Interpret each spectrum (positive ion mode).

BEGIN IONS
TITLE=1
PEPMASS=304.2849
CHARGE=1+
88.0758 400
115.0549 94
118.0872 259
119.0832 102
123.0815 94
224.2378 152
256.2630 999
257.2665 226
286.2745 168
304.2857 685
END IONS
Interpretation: Fragment formulas: 286.2745 C17H36NO2+, 256.2630 C16H34NO+, 224.2378 C15H30N+, 123.0815 C8H11O+, 118.0872 C5H12NO2+, 88.0758 C4H10NO+. The ion is C17H38NO3+. Estimated probability 0.92. Eluted at 5.9 min.

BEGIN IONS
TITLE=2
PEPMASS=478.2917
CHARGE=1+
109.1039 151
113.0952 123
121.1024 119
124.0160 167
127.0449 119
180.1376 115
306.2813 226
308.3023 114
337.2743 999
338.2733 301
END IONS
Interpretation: Peaks explained: 337.2743 C21H37O3+, 124.0160 C2H7NO3P+. [M+H]+ of LPE 18:2, C23H44NO7P (rule-based lipid annotation). Eluted at 6.5 min.

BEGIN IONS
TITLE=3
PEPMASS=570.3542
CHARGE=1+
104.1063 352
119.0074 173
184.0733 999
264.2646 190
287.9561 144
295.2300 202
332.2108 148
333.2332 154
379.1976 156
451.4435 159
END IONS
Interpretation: LPC 22:5, C30H52NO7P, [M+H]+; lysophosphatidylcholine by its class-specific fragments. Eluted at 6.8 min.

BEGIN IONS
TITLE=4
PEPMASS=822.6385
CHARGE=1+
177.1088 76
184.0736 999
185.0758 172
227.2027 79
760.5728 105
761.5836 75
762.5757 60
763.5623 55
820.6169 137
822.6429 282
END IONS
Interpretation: Main product ions: 763.5623 C45H80O7P+, 761.5836 C46H82O6P+. [M+H]+ of PC O-40:5, C48H88NO7P. Estimated probability 0.90. Eluted at 10.3 min.

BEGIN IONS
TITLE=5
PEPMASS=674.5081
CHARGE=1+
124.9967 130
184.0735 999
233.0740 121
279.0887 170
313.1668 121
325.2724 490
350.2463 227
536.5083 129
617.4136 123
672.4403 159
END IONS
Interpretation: The ion is best explained as C37H73NO7P+. Eluted at 10.3 min.

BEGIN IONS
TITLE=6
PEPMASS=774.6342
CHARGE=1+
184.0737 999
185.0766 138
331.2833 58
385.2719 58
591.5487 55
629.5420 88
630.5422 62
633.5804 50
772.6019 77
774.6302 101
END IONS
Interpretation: Main product ions: 633.5804 C41H77O4+, 385.2719 C18H42O6P+, 331.2833 C19H39O4+. [M+H]+ of PC O-36:1, C44H88NO7P (rule-based lipid annotation). Eluted at 12.3 min.

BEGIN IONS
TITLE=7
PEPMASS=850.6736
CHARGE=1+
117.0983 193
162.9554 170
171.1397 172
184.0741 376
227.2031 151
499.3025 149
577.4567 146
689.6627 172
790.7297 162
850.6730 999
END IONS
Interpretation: Level 3: PC O-42:5 | C50H92NO7P | [M+H]+. Eluted at 12.6 min.

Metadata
Sample origin: Homo sapiens sputum microbiota
Mass spectrometer: maXis
Study design: Co-cultures of cystic fibrosis sputum samples with fermented food samples were grown in the WinCF system. Designs include fermented foods alone, sputum alone, sputum with food, and fermented foods at varying pH.
This injection: material: cystic fibrosis sputum; treatment: sputum alone (no food)
Data set: CF Sputum vs. Food
